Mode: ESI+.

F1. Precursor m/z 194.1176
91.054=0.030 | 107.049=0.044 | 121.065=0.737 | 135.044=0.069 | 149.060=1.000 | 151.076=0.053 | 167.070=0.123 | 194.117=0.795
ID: The ion is C11H16NO2+. Confidence 1.00. Elutes at 38 s.
Peak assignments: 107.049 C7H7O+ (C4H9NO lost); 121.065 C8H9O+ (C3H7NO lost); 135.044 C8H7O2+ (C3H9N lost); 149.060 C9H9O2+ (C2H7N lost); 151.076 C9H11O2+ (C2H5N lost); 194.117 precursor

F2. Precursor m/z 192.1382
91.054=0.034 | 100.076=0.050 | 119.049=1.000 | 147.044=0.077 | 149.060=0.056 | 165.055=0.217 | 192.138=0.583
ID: The ion is C12H18NO+. Class: Benzene and substituted derivatives. Confidence 1.00. Elutes at 39 s.
Peak assignments: 100.076 C5H10NO+ (C7H8 lost); 119.049 C8H7O+ (C4H11N lost); 192.138 precursor

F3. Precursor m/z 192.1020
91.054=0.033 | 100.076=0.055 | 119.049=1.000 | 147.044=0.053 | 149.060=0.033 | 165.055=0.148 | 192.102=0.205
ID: The ion is C11H14NO2+. Confidence 1.00. Elutes at 41 s.
Peak assignments: 100.076 C5H10NO+ (C6H4O lost); 119.049 C8H7O+ (C3H7NO lost); 147.044 C9H7O2+ (C2H7N lost); 192.102 precursor

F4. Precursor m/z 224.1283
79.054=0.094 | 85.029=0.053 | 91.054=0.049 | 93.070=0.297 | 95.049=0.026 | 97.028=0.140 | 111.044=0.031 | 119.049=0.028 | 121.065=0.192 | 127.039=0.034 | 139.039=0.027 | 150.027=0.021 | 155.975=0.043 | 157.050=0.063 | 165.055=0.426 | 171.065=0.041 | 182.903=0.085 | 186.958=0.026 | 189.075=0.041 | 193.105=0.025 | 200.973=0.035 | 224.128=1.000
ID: The ion is C12H18NO3+. Confidence 0.99. Elutes at 42 s.
Peak assignments: 79.054 C6H7+ (C6H11NO3 lost); 85.029 C4H5O2+ (C8H13NO lost); 91.054 C7H7+ (C5H11NO3 lost); 93.070 C7H9+ (C5H9NO3 lost); 95.049 C6H7O+ (C6H11NO2 lost); 97.028 C5H5O2+ (C7H13NO lost); 111.044 C6H7O2+ (C6H11NO lost); 119.049 C8H7O+ (C4H11NO2 lost); 121.065 C8H9O+ (C4H9NO2 lost); 127.039 C6H7O3+ (C6H11N lost); 139.039 C7H7O3+ (C5H11N lost); 165.055 C9H9O3+ (C3H9N lost); 224.128 precursor

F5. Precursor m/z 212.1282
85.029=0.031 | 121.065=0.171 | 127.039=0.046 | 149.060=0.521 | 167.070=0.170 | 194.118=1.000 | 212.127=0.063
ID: C11H18NO3+; most likely C11H17NO3 as [M+H]+. No structure assigned. Confidence 1.00. Elutes at 43 s.
Peak assignments: 121.065 C8H9O+ (C3H9NO2 lost); 127.039 C6H7O3+ (C5H11N lost); 149.060 C9H9O2+ (C2H9NO lost); 167.070 C9H11O3+ (C2H7N lost); 194.118 C11H16NO2+ (H2O lost); 212.127 precursor
Possible structures for C11H17NO3 [M+H]+ (probability): Dioxethedrin, CCNC(C)C(O)c1ccc(O)c(O)c1, p=0.27; not listed, p=0.73

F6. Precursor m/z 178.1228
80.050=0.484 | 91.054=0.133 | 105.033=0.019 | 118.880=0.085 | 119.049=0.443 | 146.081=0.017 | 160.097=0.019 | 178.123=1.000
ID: C11H16NO+; most likely C11H15NO as [M+H]+. No structure assigned. Confidence 0.98. Elutes at 43 s.
Peak assignments: 80.050 C5H6N+ (C6H10O lost); 91.054 C7H7+ (C4H9NO lost); 119.049 C8H7O+ (C3H9N lost); 178.123 precursor

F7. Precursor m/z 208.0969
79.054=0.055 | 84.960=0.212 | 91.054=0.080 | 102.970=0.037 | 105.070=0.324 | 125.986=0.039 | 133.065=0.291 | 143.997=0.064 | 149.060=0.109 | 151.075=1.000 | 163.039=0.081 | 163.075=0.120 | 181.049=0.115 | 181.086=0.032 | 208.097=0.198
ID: The ion is C11H14NO3+. Confidence 0.99. Elutes at 44 s.
Peak assignments: 79.054 C6H7+ (C5H7NO3 lost); 91.054 C7H7+ (C4H7NO3 lost); 105.070 C8H9+ (C3H5NO3 lost); 133.065 C9H9O+ (C2H5NO2 lost); 149.060 C9H9O2+ (C2H5NO lost); 151.075 C9H11O2+ (C2H3NO lost); 163.039 C9H7O3+ (C2H7N lost); 163.075 C10H11O2+ (CH3NO lost); 208.097 precursor

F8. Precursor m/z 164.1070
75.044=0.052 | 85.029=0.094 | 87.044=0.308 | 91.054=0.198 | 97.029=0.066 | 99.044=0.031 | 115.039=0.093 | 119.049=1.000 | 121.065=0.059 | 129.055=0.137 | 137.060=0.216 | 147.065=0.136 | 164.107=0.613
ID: The ion is C10H14NO+. Possibly formed in the source. Confidence 0.93. Elutes at 51 s.
Peak assignments: 91.054 C7H7+ (C3H7NO lost); 119.049 C8H7O+ (C2H7N lost); 121.065 C8H9O+ (C2H5N lost); 164.107 precursor

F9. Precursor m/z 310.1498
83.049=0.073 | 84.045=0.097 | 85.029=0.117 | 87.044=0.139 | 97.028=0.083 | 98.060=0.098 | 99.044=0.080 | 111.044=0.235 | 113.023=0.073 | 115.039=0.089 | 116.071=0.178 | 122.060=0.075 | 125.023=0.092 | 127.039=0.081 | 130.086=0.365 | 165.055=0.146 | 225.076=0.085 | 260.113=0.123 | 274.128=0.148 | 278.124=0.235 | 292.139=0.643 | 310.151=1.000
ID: The ion is C12H24NO8+. Confidence 1.00. Elutes at 51 s.
Peak assignments: 83.049 C5H7O+; 84.045 C4H6NO+; 85.029 C4H5O2+; 87.044 C4H7O2+; 97.028 C5H5O2+; 98.060 C5H8NO+; 99.044 C5H7O2+; 111.044 C6H7O2+ (C6H17NO6 lost); 113.023 C5H5O3+ (C7H19NO5 lost); 115.039 C5H7O3+ (C7H17NO5 lost); 116.071 C5H10NO2+ (C7H14O6 lost); 122.060 C7H8NO+ (C5H16O7 lost); 125.023 C6H5O3+ (C6H19NO5 lost); 127.039 C6H7O3+ (C6H17NO5 lost); 130.086 C6H12NO2+ (C6H12O6 lost); 165.055 C9H9O3+ (C3H15NO5 lost); 225.076 C11H13O5+ (CH11NO3 lost); 260.113 C11H18NO6+ (CH6O2 lost); 274.128 C12H20NO6+ (2 H2O lost); 278.124 C11H20NO7+ (CH4O lost); 292.139 C12H22NO7+ (H2O lost); 310.151 precursor

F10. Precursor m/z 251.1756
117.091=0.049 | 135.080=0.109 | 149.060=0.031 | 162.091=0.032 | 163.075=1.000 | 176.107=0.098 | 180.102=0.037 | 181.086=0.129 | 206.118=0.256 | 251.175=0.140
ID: The ion is C14H23N2O2+. Confidence 0.96. Elutes at 56 s.
Peak assignments: 117.091 C6H13O2+ (C8H10N2 lost); 135.080 C9H11O+ (C5H12N2O lost); 163.075 C10H11O2+ (C4H12N2 lost); 176.107 C11H14NO+ (C3H9NO lost); 206.118 C12H16NO2+ (C2H7N lost); 251.175 precursor

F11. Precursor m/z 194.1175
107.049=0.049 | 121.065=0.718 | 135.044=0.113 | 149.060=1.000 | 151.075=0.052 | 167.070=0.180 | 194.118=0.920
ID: The ion is C11H16NO2+. Confidence 1.00. Elutes at 59 s.
Peak assignments: 107.049 C7H7O+ (C4H9NO lost); 121.065 C8H9O+ (C3H7NO lost); 135.044 C8H7O2+ (C3H9N lost); 149.060 C9H9O2+ (C2H7N lost); 151.075 C9H11O2+ (C2H5N lost); 194.118 precursor

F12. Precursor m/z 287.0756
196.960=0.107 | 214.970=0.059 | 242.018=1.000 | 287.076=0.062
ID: Unassigned. Elutes at 66 s.

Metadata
Source given for the study: environmental samples
Instrument: Q Exactive
Preparation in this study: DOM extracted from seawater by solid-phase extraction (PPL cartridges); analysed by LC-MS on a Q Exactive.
Run details: extract: solid-phase extraction (PPL); method: Q Exactive LC-MS; material: coral reef seawater dissolved organic matter; setting: coral reef
Data set: DOM - Curacao Coral Reef
